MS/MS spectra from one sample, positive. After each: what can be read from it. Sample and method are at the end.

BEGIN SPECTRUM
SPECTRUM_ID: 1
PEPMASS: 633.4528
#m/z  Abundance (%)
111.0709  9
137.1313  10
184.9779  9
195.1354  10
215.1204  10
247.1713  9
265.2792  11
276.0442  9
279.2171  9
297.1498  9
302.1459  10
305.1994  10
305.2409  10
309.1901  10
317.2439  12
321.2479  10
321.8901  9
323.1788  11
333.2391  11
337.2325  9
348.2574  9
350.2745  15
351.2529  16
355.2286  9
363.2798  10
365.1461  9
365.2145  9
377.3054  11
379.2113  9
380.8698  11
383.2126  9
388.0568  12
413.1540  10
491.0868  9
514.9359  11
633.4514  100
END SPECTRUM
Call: Unassigned. Retention time: 8.5 min.

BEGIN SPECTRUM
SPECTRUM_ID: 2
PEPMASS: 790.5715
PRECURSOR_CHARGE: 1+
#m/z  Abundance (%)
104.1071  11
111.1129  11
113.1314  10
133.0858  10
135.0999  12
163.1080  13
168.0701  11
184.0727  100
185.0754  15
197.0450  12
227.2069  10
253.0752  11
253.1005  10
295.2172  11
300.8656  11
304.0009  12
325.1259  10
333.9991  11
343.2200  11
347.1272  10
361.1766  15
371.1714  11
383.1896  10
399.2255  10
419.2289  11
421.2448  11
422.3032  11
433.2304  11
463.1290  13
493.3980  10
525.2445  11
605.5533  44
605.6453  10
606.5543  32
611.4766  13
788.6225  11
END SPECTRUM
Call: Lipid: PC O-38:7 (C46H80NO7P, [M+H]+). Retention time: 7.9 min.

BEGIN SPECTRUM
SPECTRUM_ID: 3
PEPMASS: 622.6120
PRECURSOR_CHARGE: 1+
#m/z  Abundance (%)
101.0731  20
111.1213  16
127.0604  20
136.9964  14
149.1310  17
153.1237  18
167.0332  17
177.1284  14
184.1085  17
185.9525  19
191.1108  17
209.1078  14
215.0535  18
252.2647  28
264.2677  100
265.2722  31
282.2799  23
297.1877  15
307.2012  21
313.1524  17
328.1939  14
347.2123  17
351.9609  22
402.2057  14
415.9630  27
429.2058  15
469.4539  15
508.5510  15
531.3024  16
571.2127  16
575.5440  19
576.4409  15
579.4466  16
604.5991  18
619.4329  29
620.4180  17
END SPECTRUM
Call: Head-group and chain ions give ceramide: Cer 18:1;O2/22:0, C40H79NO3, [M+H]+. Double-bond positions are not determined. Retention time: 10.6 min.

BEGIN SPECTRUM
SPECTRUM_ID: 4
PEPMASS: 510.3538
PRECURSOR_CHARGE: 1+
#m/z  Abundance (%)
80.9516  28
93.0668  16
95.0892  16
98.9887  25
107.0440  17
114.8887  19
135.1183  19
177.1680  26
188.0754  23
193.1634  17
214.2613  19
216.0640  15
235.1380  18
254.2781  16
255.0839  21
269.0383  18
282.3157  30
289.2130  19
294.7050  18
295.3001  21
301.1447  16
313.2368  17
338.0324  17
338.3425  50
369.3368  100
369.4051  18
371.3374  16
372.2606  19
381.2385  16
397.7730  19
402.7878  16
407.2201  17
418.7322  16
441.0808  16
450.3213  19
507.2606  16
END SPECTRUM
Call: lysophosphatidylethanolamine; LPE 20:0; C25H52NO7P; [M+H]+. Branching and the place of the chain on the backbone are not determined. Retention time: 8.2 min.

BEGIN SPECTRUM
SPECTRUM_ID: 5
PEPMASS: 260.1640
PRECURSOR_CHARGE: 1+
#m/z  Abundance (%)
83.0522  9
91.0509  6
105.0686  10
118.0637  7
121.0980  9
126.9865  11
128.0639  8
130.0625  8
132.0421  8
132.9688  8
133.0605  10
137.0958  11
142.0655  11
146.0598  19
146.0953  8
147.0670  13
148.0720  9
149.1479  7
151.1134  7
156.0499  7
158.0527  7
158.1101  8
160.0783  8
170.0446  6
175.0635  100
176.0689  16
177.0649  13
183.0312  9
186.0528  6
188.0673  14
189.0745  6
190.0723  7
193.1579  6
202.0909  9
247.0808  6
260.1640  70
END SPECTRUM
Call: Likely formula C16H21NO2 ([M+H]+, ion C16H22NO2+). Estimated probability 0.92. Retention time: 7.9 min.
Candidates for C16H21NO2 [M+H]+, with the chance of each: 2-heptyl-3-hydroxy-4(1H)-Quinolone, CCCCCCCc1nc2ccccc2c(O)c1O: 16%; not listed: 84%

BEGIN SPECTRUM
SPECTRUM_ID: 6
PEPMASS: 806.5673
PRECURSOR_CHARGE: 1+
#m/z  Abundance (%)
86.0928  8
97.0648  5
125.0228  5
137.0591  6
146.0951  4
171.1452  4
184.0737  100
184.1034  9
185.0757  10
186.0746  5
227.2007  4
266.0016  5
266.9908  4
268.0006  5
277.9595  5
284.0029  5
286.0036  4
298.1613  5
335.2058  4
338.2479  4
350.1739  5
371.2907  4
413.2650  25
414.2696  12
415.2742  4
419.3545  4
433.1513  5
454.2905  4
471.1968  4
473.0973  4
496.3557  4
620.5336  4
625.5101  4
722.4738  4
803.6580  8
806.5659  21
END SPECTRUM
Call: Level 3: PC 38:6 | C46H80NO8P | [M+H]+. Sum composition; the individual chains are not resolved. Retention time: 10.0 min.

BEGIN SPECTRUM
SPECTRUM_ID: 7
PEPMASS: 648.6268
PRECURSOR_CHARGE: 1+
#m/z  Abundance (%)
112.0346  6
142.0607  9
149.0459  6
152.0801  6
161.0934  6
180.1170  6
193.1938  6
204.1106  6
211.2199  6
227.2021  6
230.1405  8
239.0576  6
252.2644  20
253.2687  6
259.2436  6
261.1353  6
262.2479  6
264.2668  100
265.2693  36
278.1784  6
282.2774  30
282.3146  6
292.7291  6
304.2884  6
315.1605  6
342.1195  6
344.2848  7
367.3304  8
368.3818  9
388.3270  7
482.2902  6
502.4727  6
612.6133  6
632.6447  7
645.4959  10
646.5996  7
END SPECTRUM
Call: Level 3: Cer 18:1;O2/24:1 | C42H81NO3 | [M+H]+. Retention time: 10.3 min.

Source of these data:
Source: Pseudomonas aeruginosa
Instrument: maXis
Study design: Pseudomonas aeruginosa strains were grown as cultures with or without bicarbonate, and the agar medium was sampled at positions through its depth and width (3D sectioning) for metabolomics. The design compares several strains (PAO1, PA14, and two cystic fibrosis isolates) with and without bicarbonate, along with medium controls.
Strain: PACF09
Treatment: no bicarbonate (control)
Title: Bicarbonate and Pseudomonas 3D
